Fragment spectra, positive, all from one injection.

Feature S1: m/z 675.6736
strong (>30%): 338.3426 [C22H44NO+]
medium (5-30%): 337.1044 339.3445
weak (<5%): 107.0857 109.1014 111.0838 125.0962 135.1187 142.1237 149.1351 163.1495 212.2007 235.0927 251.0889 279.0884 303.3072 321.3166 340.3480 505.2814 617.4035 618.4081
Assignment: Ion formula C44H87N2O2+; adduct and structure open. Estimated probability 0.99. Elutes at 10.6 min.

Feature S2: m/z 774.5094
strong (>30%): 774.5106 [C44H73NO8P+ precursor]
medium (5-30%): 184.0742 [C5H15NO4P+] 277.1060 288.1610 [C17H22NO3+] 295.1147 [C22H15O+] 334.1652 602.3557 654.4651 [C40H65NO4P+ loss of C4H8O4] 714.4909 [C42H69NO6P+ loss of C2H4O2] 715.4933 717.4582 772.4977
weak (<5%): 216.0891 259.1006 260.1613 270.1463 [C10H25NO5P+] 272.1655 [C17H22NO2+] 304.1604 306.1717 [C17H24NO4+] 307.1809 314.1505 [C15H25NO4P+] 316.1577 332.1548 335.1681 351.1769 [C26H23O+] 352.1874 [C15H31NO6P+] 490.2372 [C26H37NO6P+] 545.3012 [C31H46O6P+] 561.3394 603.4131 606.3536 [C33H53NO7P+ loss of C11H20O] 636.4763 [C37H67NO5P+ loss of C7H6O3] 656.4867 658.4477 662.3855 [C36H57NO8P+ loss of C8H16] 713.4744
Assignment: PC 36:8, C44H72NO8P, [M+H]+; phosphatidylcholine by its class-specific fragments. Sum composition; the individual chains are not resolved. Elutes at 10.8 min.

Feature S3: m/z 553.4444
strong (>30%): 109.0648 [C7H9O+] 181.0512 [C9H9O4+] 199.0611 [C9H11O5+]
medium (5-30%): 110.0661 137.0614 153.0544 [C8H9O3+] 154.0598 182.0553 183.0564 200.0601 282.2767 311.1837 [C17H27O5+] 312.1923 431.3394 [C24H47O6+ loss of C9H14] 550.6241 551.3570 551.6353
weak (<5%): 125.0595 [C7H9O2+] 201.0601 242.9543 550.7077 551.5201
Assignment: C33H61O6+; most likely C33H60O6 as [M+H]+. No structure assigned. Estimated probability 0.94. Elutes at 12.0 min.
Ranked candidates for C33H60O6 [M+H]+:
tris(2-ethylhexyl) cyclohexane-1,2,4-tricarboxylate, CCCCC(CC)COC(=O)C1CCC(C(=O)OCC(CC)CCCC)C(C(=O)OCC(CC)CCCC)C1, p=0.18
tris(2-ethylhexyl) cyclohexane-1,2,3-tricarboxylate, CCCCC(CC)COC(=O)C1CCCC(C(=O)OCC(CC)CCCC)C1C(=O)OCC(CC)CCCC, p=0.13
trioctyl cyclohexane-1,3,5-tricarboxylate, CCCCCCCCOC(=O)C1CC(C(=O)OCCCCCCCC)CC(C(=O)OCCCCCCCC)C1, p=0.06
tris(2-ethylhexyl) cyclohexane-1,3,5-tricarboxylate, CCCCC(CC)COC(=O)C1CC(C(=O)OCC(CC)CCCC)CC(C(=O)OCC(CC)CCCC)C1, p=0.04
tris(6-methylheptyl) cyclohexane-1,3,5-tricarboxylate, CC(C)CCCCCOC(=O)C1CC(C(=O)OCCCCCC(C)C)CC(C(=O)OCCCCCC(C)C)C1, p=0.03
other, p=0.56

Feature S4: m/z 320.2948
strong (>30%): 320.2963 [C21H38NO+ precursor]
medium (5-30%): 119.0880 136.1124 [C9H14N+ loss of C12H24O] 302.2860 [C21H36N+ loss of H2O] 303.2923
weak (<5%): 96.0813 [C6H10N+] 96.9155 98.0582 109.1014 [C8H13+] 121.0995 123.0807 [C8H11O+ loss of C13H27N] 131.0891 134.0965 [C9H12N+ loss of C12H26O] 135.1171 [C10H15+ loss of C11H23NO] 137.1338 [C10H17+ loss of C11H21NO] 145.1004 [C11H13+ loss of C10H25NO] 147.1116 148.1118 [C10H14N+ loss of C11H24O] 149.1296 150.1233 153.1339 162.1287 [C11H16N+ loss of C10H22O] 164.1475 166.1293 167.1746 168.1764 [C11H22N+ loss of C10H16O] 190.1628 191.1809 [C14H23+ loss of C7H15NO] 212.2025 [C13H26NO+ loss of C8H12] 228.2343 [C14H30NO+ loss of C7H8] 236.2064 261.2510 274.2560 287.2725 304.2898 318.3094
Assignment: Best ion formula, uncertain: C21H38NO+. Estimated probability 0.81. Elutes at 10.5 min.

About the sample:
Sample origin: Tunicata
MS platform: Bruker Maxis qTOF
Preparation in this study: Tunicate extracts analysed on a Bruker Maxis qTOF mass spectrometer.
Material: tunicate extract
Setting: South Africa marine collection
Method: Bruker Maxis qTOF
Project: South African Tunicate Collection
Repository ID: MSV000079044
